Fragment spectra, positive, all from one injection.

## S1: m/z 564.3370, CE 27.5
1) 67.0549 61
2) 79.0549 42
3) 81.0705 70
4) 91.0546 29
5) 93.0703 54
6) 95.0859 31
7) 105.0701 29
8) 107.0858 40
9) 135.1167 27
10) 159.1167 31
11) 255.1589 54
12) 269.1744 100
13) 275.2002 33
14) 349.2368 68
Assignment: Ion C27H50NO11+, likely [M+NH4]+ of C27H46O11; structure open.
Fragment ions: 67.0549 = C5H7+; 79.0549 = C6H7+; 81.0705 = C6H9+; 91.0546 = C7H7+; 93.0703 = C7H9+; 95.0859 = C7H11+; 105.0701 = C8H9+; 107.0858 = C8H11+; 135.1167 = C10H15+; 159.1167 = C12H15+; 255.1589 = C14H23O4+; 269.1744 = C15H25O4+; 275.2002 = C18H27O2+

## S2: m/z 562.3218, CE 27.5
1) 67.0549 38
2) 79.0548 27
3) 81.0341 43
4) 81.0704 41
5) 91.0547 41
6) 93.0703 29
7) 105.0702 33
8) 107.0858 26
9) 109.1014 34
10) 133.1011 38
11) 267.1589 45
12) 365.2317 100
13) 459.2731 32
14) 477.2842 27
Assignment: Ion C27H48NO11+, likely [M+NH4]+ of C27H44O11; structure open.
Fragment ions: 67.0549 = C5H7+; 79.0548 = C6H7+; 81.0341 = C5H5O+; 81.0704 = C6H9+; 91.0547 = C7H7+; 93.0703 = C7H9+; 105.0702 = C8H9+; 107.0858 = C8H11+; 109.1014 = C8H13+; 133.1011 = C10H13+; 267.1589 = C15H23O4+; 365.2317 = C21H33O5+

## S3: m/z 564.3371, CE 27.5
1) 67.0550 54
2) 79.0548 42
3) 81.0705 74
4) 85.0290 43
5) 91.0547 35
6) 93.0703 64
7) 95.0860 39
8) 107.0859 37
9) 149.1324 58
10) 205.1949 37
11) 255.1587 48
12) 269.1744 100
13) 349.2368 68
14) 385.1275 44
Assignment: Ion C27H50NO11+, likely [M+NH4]+ of C27H46O11; structure open.
Fragment ions: 67.0550 = C5H7+; 79.0548 = C6H7+; 81.0705 = C6H9+; 85.0290 = C4H5O2+; 91.0547 = C7H7+; 93.0703 = C7H9+; 95.0860 = C7H11+; 107.0859 = C8H11+; 149.1324 = C11H17+; 205.1949 = C15H25+; 255.1587 = C14H23O4+; 269.1744 = C15H25O4+

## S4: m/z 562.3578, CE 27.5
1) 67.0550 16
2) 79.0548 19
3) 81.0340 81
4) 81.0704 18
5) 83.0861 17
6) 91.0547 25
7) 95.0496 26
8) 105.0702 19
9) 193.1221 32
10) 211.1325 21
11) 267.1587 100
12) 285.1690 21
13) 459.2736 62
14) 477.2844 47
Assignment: Ion C28H52NO10+, likely [M+NH4]+ of C28H48O10; structure open.
Fragment ions: 67.0550 = C5H7+; 79.0548 = C6H7+; 81.0340 = C5H5O+; 81.0704 = C6H9+; 83.0861 = C6H11+; 91.0547 = C7H7+; 95.0496 = C6H7O+; 105.0702 = C8H9+; 193.1221 = C12H17O2+; 211.1325 = C12H19O3+; 267.1587 = C15H23O4+; 285.1690 = C15H25O5+; 459.2736 = C27H39O6+; 477.2844 = C27H41O7+ (CH11NO3 lost)

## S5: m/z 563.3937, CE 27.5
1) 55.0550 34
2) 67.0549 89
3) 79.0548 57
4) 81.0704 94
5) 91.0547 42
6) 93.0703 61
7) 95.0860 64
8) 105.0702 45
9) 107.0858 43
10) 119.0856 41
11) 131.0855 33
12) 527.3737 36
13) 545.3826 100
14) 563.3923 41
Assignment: Ion formula C33H55O7+; adduct and structure open.
Fragment ions: 55.0550 = C4H7+; 67.0549 = C5H7+; 79.0548 = C6H7+; 81.0704 = C6H9+; 91.0547 = C7H7+; 93.0703 = C7H9+; 95.0860 = C7H11+; 105.0702 = C8H9+; 107.0858 = C8H11+; 119.0856 = C9H11+; 131.0855 = C10H11+; 527.3737 = C33H51O5+ (2 H2O lost); 545.3826 = C33H53O6+ (H2O lost); 563.3923 = C33H55O7+ (precursor)

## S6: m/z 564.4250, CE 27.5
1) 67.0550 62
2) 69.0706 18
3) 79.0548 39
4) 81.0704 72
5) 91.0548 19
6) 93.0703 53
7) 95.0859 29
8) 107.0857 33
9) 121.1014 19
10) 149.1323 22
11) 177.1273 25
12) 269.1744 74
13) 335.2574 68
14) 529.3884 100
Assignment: Ion C33H58NO6+, likely [M+NH4]+ of C33H54O6; structure open.
Fragment ions: 67.0550 = C5H7+; 69.0706 = C5H9+; 79.0548 = C6H7+; 81.0704 = C6H9+; 91.0548 = C7H7+; 93.0703 = C7H9+; 95.0859 = C7H11+; 107.0857 = C8H11+; 121.1014 = C9H13+; 149.1323 = C11H17+; 177.1273 = C12H17O+; 269.1744 = C15H25O4+; 335.2574 = C21H35O3+; 529.3884 = C33H53O5+ (H2O + NH3 lost)

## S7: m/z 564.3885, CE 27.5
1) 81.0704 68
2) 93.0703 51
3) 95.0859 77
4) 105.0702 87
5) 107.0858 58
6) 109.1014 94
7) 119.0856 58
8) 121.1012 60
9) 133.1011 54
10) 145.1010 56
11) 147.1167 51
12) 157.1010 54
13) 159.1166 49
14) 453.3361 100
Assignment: Ion C32H54NO7+, likely [M+NH4]+ of C32H50O7; structure open.
Fragment ions: 81.0704 = C6H9+; 93.0703 = C7H9+; 95.0859 = C7H11+; 105.0702 = C8H9+; 107.0858 = C8H11+; 109.1014 = C8H13+; 119.0856 = C9H11+; 121.1012 = C9H13+; 133.1011 = C10H13+; 145.1010 = C11H13+; 147.1167 = C11H15+; 157.1010 = C12H13+; 159.1166 = C12H15+; 453.3361 = C30H45O3+

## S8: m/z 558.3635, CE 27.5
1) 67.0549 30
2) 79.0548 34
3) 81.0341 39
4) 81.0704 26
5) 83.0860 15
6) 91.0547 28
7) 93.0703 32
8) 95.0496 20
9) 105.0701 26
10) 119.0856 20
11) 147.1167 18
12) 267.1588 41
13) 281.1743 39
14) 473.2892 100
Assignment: Ion formula probably C29H52NO9+.
Fragment ions: 67.0549 = C5H7+; 79.0548 = C6H7+; 81.0341 = C5H5O+; 81.0704 = C6H9+; 83.0860 = C6H11+; 91.0547 = C7H7+; 93.0703 = C7H9+; 95.0496 = C6H7O+; 105.0701 = C8H9+; 119.0856 = C9H11+; 147.1167 = C11H15+; 267.1588 = C15H23O4+; 281.1743 = C16H25O4+; 473.2892 = C28H41O6+ (CH11NO3 lost)

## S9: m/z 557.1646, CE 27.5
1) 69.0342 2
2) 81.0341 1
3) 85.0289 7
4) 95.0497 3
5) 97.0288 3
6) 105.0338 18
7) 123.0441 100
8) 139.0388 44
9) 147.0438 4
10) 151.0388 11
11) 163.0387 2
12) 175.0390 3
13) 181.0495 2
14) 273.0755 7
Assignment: Ion formula C28H29O12+; adduct and structure open. Likely class: Flavonoids.
Fragment ions: 85.0289 = C4H5O2+; 105.0338 = C7H5O+; 123.0441 = C7H7O2+; 139.0388 = C7H7O3+; 151.0388 = C8H7O3+; 273.0755 = C15H13O5+

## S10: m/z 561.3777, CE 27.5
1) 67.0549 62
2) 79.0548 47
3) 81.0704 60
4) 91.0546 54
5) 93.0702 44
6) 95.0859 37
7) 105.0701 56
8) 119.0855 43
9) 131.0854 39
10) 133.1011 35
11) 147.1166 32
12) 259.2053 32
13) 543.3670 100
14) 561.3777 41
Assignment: Ion formula C33H53O7+; adduct and structure open.
Fragment ions: 67.0549 = C5H7+; 79.0548 = C6H7+; 81.0704 = C6H9+; 91.0546 = C7H7+; 93.0702 = C7H9+; 95.0859 = C7H11+; 105.0701 = C8H9+; 119.0855 = C9H11+; 131.0854 = C10H11+; 133.1011 = C10H13+; 147.1166 = C11H15+; 259.2053 = C18H27O+; 543.3670 = C33H51O6+ (H2O lost); 561.3777 = C33H53O7+ (precursor)

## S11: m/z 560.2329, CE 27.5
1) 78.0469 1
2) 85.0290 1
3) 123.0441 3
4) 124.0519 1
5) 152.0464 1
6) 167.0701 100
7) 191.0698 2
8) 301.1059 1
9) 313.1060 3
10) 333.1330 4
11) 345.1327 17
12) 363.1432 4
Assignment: Ion C25H38NO13+, likely [M+NH4]+ of C25H34O13; structure open.
Fragment ions: 167.0701 = C9H11O3+

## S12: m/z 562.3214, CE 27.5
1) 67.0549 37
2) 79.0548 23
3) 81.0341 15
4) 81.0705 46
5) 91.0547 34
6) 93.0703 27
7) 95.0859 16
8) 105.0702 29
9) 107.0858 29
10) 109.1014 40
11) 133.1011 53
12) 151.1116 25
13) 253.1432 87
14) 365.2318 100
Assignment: Ion C27H48NO11+, likely [M+NH4]+ of C27H44O11; structure open.
Fragment ions: 67.0549 = C5H7+; 79.0548 = C6H7+; 81.0341 = C5H5O+; 81.0705 = C6H9+; 91.0547 = C7H7+; 93.0703 = C7H9+; 95.0859 = C7H11+; 105.0702 = C8H9+; 107.0858 = C8H11+; 109.1014 = C8H13+; 133.1011 = C10H13+; 151.1116 = C10H15O+; 253.1432 = C14H21O4+; 365.2318 = C21H33O5+

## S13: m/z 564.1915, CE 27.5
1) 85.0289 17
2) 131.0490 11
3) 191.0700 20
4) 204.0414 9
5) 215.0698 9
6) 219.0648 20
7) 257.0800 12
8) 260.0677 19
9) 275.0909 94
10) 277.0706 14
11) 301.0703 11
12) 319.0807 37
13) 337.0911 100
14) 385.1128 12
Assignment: Ion C23H34NO15+, likely [M+NH4]+ of C23H30O15; structure open.
Fragment ions: 85.0289 = C4H5O2+; 131.0490 = C9H7O+; 191.0700 = C11H11O3+; 215.0698 = C13H11O3+; 219.0648 = C12H11O4+; 257.0800 = C15H13O4+; 260.0677 = C14H12O5+•; 275.0909 = C15H15O5+; 277.0706 = C14H13O6+; 301.0703 = C16H13O6+; 337.0911 = C16H17O8+; 385.1128 = C17H21O10+

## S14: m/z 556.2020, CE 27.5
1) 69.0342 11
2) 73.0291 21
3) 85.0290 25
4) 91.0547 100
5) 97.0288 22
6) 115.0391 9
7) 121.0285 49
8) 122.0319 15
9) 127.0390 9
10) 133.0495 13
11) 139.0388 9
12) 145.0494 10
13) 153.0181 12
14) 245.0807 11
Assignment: Ion C25H34NO13+, likely [M+NH4]+ of C25H30O13; structure open.
Fragment ions: 69.0342 = C4H5O+; 73.0291 = C3H5O2+; 85.0290 = C4H5O2+; 91.0547 = C7H7+; 97.0288 = C5H5O2+; 115.0391 = C5H7O3+; 121.0285 = C7H5O2+; 127.0390 = C6H7O3+; 133.0495 = C5H9O4+; 139.0388 = C7H7O3+; 145.0494 = C6H9O4+; 153.0181 = C7H5O4+; 245.0807 = C14H13O4+
Candidates for C25H30O13 [M+NH4]+, with the chance of each: O=C(OCc1ccccc1)c1cc(O)ccc1OC1OC(COC2OCC(O)C(O)C2O)C(O)C(O)C1O (in silico) 0.08; O=C(OCc1ccccc1)c1c(O)cccc1OC1OC(COC2OCC(O)C(O)C2O)C(O)C(O)C1O (in silico) 0.05; O=C(OCc1ccccc1)c1ccc(OC2OC(COC3OCC(O)C(O)C3O)C(O)C(O)C2O)cc1O 0.04; other 0.83

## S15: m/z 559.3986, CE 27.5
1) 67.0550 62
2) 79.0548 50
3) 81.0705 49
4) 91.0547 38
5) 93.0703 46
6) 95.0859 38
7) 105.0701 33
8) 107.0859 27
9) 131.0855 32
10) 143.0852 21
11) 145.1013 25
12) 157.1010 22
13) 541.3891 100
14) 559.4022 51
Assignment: Ion formula C34H55O6+; adduct and structure open.
Fragment ions: 67.0550 = C5H7+; 79.0548 = C6H7+; 81.0705 = C6H9+; 91.0547 = C7H7+; 93.0703 = C7H9+; 95.0859 = C7H11+; 105.0701 = C8H9+; 107.0859 = C8H11+; 131.0855 = C10H11+; 143.0852 = C11H11+; 145.1013 = C11H13+; 157.1010 = C12H13+; 541.3891 = C34H53O5+ (H2O lost); 559.4022 = C34H55O6+ (precursor)

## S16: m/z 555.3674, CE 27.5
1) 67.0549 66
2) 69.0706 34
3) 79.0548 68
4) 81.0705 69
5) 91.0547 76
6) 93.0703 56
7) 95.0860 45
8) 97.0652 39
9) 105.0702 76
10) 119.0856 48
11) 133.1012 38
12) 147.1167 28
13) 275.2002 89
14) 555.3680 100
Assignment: Ion formula C34H51O6+; adduct and structure open.
Fragment ions: 67.0549 = C5H7+; 69.0706 = C5H9+; 79.0548 = C6H7+; 81.0705 = C6H9+; 91.0547 = C7H7+; 93.0703 = C7H9+; 95.0860 = C7H11+; 97.0652 = C6H9O+; 105.0702 = C8H9+; 119.0856 = C9H11+; 133.1012 = C10H13+; 147.1167 = C11H15+; 275.2002 = C18H27O2+; 555.3680 = C34H51O6+ (precursor)

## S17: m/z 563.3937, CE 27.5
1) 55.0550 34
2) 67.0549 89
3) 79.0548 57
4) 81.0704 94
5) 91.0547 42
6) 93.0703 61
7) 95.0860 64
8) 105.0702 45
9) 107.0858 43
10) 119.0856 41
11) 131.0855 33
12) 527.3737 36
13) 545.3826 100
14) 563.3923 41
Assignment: Ion formula C33H55O7+; adduct and structure open.
Fragment ions: 55.0550 = C4H7+; 67.0549 = C5H7+; 79.0548 = C6H7+; 81.0704 = C6H9+; 91.0547 = C7H7+; 93.0703 = C7H9+; 95.0860 = C7H11+; 105.0702 = C8H9+; 107.0858 = C8H11+; 119.0856 = C9H11+; 131.0855 = C10H11+; 527.3737 = C33H51O5+ (2 H2O lost); 545.3826 = C33H53O6+ (H2O lost); 563.3923 = C33H55O7+ (precursor)

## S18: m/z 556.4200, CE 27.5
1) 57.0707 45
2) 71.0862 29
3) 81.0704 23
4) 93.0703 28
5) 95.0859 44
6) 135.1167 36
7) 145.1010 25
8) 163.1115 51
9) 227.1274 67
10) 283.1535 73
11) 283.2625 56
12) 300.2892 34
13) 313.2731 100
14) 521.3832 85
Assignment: Ion formula C31H58NO7+; adduct and structure open. Likely class: Glycerolipids.
Fragment ions: 57.0707 = C4H9+; 71.0862 = C5H11+; 81.0704 = C6H9+; 93.0703 = C7H9+; 95.0859 = C7H11+; 135.1167 = C10H15+; 145.1010 = C11H13+; 163.1115 = C11H15O+; 227.1274 = C12H19O4+; 283.1535 = C15H23O5+; 283.2625 = C18H35O2+; 300.2892 = C18H38NO2+; 313.2731 = C19H37O3+; 521.3832 = C31H53O6+ (H2O + NH3 lost)

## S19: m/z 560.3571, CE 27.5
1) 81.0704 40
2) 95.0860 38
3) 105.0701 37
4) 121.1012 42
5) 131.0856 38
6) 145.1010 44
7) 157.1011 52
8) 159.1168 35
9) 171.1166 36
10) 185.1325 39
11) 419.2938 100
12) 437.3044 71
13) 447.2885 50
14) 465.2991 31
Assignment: Ion C32H50NO7+, likely [M+NH4]+ of C32H46O7; structure open.
Fragment ions: 81.0704 = C6H9+; 95.0860 = C7H11+; 105.0701 = C8H9+; 121.1012 = C9H13+; 131.0856 = C10H11+; 145.1010 = C11H13+; 157.1011 = C12H13+; 159.1168 = C12H15+; 171.1166 = C13H15+; 185.1325 = C14H17+; 419.2938 = C29H39O2+; 437.3044 = C29H41O3+; 447.2885 = C30H39O3+; 465.2991 = C30H41O4+ (C2H9NO3 lost)

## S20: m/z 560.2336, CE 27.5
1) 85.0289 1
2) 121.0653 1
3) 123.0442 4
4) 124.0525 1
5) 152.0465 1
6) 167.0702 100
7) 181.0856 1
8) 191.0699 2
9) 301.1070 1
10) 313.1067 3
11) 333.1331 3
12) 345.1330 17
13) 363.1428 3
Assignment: Ion C25H38NO13+, likely [M+NH4]+ of C25H34O13; structure open.
Fragment ions: 123.0442 = C7H7O2+; 167.0702 = C9H11O3+

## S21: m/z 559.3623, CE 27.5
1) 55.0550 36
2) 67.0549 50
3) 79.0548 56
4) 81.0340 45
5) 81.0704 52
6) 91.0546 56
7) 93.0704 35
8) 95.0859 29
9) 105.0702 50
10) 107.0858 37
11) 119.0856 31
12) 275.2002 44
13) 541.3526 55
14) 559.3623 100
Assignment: Ion formula probably C33H51O7+.
Fragment ions: 55.0550 = C4H7+; 67.0549 = C5H7+; 79.0548 = C6H7+; 81.0340 = C5H5O+; 81.0704 = C6H9+; 91.0546 = C7H7+; 93.0704 = C7H9+; 95.0859 = C7H11+; 105.0702 = C8H9+; 107.0858 = C8H11+; 119.0856 = C9H11+; 275.2002 = C18H27O2+; 541.3526 = C33H49O6+ (H2O lost); 559.3623 = C33H51O7+ (precursor)

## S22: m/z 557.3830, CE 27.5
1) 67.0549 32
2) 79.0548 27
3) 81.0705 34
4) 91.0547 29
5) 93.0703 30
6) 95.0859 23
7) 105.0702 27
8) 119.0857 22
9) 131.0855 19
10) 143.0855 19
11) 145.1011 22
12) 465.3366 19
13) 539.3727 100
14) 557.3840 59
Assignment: Ion formula C34H53O6+; adduct and structure open.
Fragment ions: 67.0549 = C5H7+; 79.0548 = C6H7+; 81.0705 = C6H9+; 91.0547 = C7H7+; 93.0703 = C7H9+; 95.0859 = C7H11+; 105.0702 = C8H9+; 119.0857 = C9H11+; 131.0855 = C10H11+; 143.0855 = C11H11+; 145.1011 = C11H13+; 465.3366 = C31H45O3+ (C3H8O3 lost); 539.3727 = C34H51O5+ (H2O lost); 557.3840 = C34H53O6+ (precursor)

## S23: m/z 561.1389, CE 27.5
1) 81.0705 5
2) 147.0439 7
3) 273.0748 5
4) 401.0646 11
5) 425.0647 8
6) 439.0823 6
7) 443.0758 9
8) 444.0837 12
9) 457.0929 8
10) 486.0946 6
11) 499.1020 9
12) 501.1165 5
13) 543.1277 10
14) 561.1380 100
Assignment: Ion formula probably C30H25O11+.
Fragment ions: 81.0705 = C6H9+; 147.0439 = C9H7O2+; 401.0646 = C23H13O7+; 425.0647 = C25H13O7+; 439.0823 = C26H15O7+; 443.0758 = C25H15O8+; 444.0837 = C25H16O8+•; 457.0929 = C26H17O8+; 486.0946 = C27H18O9+•; 499.1020 = C28H19O9+ (C2H6O2 lost); 501.1165 = C28H21O9+ (C2H4O2 lost); 543.1277 = C30H23O10+ (H2O lost); 561.1380 = C30H25O11+ (precursor)

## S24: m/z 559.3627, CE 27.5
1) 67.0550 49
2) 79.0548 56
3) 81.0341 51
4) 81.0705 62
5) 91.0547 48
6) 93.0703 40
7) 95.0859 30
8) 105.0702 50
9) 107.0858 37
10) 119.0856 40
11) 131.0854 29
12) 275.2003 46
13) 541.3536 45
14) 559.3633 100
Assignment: Ion formula probably C33H51O7+.
Fragment ions: 67.0550 = C5H7+; 79.0548 = C6H7+; 81.0341 = C5H5O+; 81.0705 = C6H9+; 91.0547 = C7H7+; 93.0703 = C7H9+; 95.0859 = C7H11+; 105.0702 = C8H9+; 107.0858 = C8H11+; 119.0856 = C9H11+; 131.0854 = C10H11+; 275.2003 = C18H27O2+; 541.3536 = C33H49O6+ (H2O lost); 559.3633 = C33H51O7+ (precursor)

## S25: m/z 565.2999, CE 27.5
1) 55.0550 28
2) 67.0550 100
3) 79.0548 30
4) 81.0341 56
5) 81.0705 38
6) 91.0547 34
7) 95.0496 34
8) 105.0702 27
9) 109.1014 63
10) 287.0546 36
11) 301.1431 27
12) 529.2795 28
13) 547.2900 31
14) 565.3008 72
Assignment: Ion formula C30H45O10+; adduct and structure open.
Fragment ions: 55.0550 = C4H7+; 67.0550 = C5H7+; 79.0548 = C6H7+; 81.0341 = C5H5O+; 81.0705 = C6H9+; 91.0547 = C7H7+; 95.0496 = C6H7O+; 105.0702 = C8H9+; 109.1014 = C8H13+; 287.0546 = C15H11O6+; 301.1431 = C18H21O4+; 529.2795 = C30H41O8+ (2 H2O lost); 547.2900 = C30H43O9+ (H2O lost); 565.3008 = C30H45O10+ (precursor)

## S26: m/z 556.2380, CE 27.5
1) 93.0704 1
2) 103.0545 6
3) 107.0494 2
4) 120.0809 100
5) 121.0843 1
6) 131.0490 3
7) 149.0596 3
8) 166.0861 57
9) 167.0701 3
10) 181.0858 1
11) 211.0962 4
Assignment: Level 4: C26H38NO12+.
Fragment ions: 103.0545 = C8H7+; 166.0861 = C9H12NO2+; 211.0962 = C11H15O4+

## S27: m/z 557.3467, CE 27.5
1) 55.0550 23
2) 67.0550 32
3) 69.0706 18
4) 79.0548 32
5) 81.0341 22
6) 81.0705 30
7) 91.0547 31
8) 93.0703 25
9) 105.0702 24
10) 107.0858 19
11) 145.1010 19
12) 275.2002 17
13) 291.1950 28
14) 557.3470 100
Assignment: Ion formula C33H49O7+; adduct and structure open.
Fragment ions: 55.0550 = C4H7+; 67.0550 = C5H7+; 69.0706 = C5H9+; 79.0548 = C6H7+; 81.0341 = C5H5O+; 81.0705 = C6H9+; 91.0547 = C7H7+; 93.0703 = C7H9+; 105.0702 = C8H9+; 107.0858 = C8H11+; 145.1010 = C11H13+; 275.2002 = C18H27O2+; 291.1950 = C18H27O3+; 557.3470 = C33H49O7+ (precursor)

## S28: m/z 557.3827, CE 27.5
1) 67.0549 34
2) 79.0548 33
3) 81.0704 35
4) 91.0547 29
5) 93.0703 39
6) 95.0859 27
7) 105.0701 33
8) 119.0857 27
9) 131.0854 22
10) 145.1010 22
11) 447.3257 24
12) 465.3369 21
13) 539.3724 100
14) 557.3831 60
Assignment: Ion formula C34H53O6+; adduct and structure open.
Fragment ions: 67.0549 = C5H7+; 79.0548 = C6H7+; 81.0704 = C6H9+; 91.0547 = C7H7+; 93.0703 = C7H9+; 95.0859 = C7H11+; 105.0701 = C8H9+; 119.0857 = C9H11+; 131.0854 = C10H11+; 145.1010 = C11H13+; 447.3257 = C31H43O2+; 465.3369 = C31H45O3+ (C3H8O3 lost); 539.3724 = C34H51O5+ (H2O lost); 557.3831 = C34H53O6+ (precursor)

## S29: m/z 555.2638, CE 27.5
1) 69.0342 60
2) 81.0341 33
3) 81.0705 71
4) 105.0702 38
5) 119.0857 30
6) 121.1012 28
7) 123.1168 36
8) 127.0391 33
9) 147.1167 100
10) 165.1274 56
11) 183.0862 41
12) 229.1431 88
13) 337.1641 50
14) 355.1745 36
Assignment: Ion C24H43O14+, likely [M+H]+ of C24H42O14; structure open.
Fragment ions: 69.0342 = C4H5O+; 81.0341 = C5H5O+; 81.0705 = C6H9+; 105.0702 = C8H9+; 119.0857 = C9H11+; 121.1012 = C9H13+; 123.1168 = C9H15+; 127.0391 = C6H7O3+; 147.1167 = C11H15+; 165.1274 = C11H17O+; 183.0862 = C6H15O6+; 229.1431 = C12H21O4+

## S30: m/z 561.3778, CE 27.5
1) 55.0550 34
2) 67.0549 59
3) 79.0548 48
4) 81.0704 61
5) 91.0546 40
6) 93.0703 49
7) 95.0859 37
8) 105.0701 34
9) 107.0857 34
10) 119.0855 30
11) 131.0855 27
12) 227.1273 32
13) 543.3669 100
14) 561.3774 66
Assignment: Ion formula C33H53O7+; adduct and structure open.
Fragment ions: 55.0550 = C4H7+; 67.0549 = C5H7+; 79.0548 = C6H7+; 81.0704 = C6H9+; 91.0546 = C7H7+; 93.0703 = C7H9+; 95.0859 = C7H11+; 105.0701 = C8H9+; 107.0857 = C8H11+; 119.0855 = C9H11+; 131.0855 = C10H11+; 227.1273 = C12H19O4+; 543.3669 = C33H51O6+ (H2O lost); 561.3774 = C33H53O7+ (precursor)

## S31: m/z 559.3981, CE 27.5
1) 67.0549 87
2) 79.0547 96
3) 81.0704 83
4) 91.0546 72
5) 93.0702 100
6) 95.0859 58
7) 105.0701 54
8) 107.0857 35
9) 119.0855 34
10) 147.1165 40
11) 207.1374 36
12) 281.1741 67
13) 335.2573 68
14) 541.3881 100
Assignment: Ion formula probably C34H55O6+.
Fragment ions: 67.0549 = C5H7+; 79.0547 = C6H7+; 81.0704 = C6H9+; 91.0546 = C7H7+; 93.0702 = C7H9+; 95.0859 = C7H11+; 105.0701 = C8H9+; 107.0857 = C8H11+; 119.0855 = C9H11+; 147.1165 = C11H15+; 207.1374 = C13H19O2+; 281.1741 = C16H25O4+; 335.2573 = C21H35O3+; 541.3881 = C34H53O5+ (H2O lost)

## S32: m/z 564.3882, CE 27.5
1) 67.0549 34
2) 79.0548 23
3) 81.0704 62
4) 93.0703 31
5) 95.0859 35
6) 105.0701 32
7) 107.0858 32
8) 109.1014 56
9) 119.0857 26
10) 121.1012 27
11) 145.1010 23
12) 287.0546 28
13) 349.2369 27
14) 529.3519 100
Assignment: Ion C32H54NO7+, likely [M+NH4]+ of C32H50O7; structure open.
Fragment ions: 67.0549 = C5H7+; 79.0548 = C6H7+; 81.0704 = C6H9+; 93.0703 = C7H9+; 95.0859 = C7H11+; 105.0701 = C8H9+; 107.0858 = C8H11+; 109.1014 = C8H13+; 119.0857 = C9H11+; 121.1012 = C9H13+; 145.1010 = C11H13+; 349.2369 = C21H33O4+; 529.3519 = C32H49O6+ (H2O + NH3 lost)

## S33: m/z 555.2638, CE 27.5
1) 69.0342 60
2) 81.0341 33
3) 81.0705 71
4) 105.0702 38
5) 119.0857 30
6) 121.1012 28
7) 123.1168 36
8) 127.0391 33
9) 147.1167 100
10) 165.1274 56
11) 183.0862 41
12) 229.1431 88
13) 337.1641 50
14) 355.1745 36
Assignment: Ion C24H43O14+, likely [M+H]+ of C24H42O14; structure open.
Fragment ions: 69.0342 = C4H5O+; 81.0341 = C5H5O+; 81.0705 = C6H9+; 105.0702 = C8H9+; 119.0857 = C9H11+; 121.1012 = C9H13+; 123.1168 = C9H15+; 127.0391 = C6H7O3+; 147.1167 = C11H15+; 165.1274 = C11H17O+; 183.0862 = C6H15O6+; 229.1431 = C12H21O4+
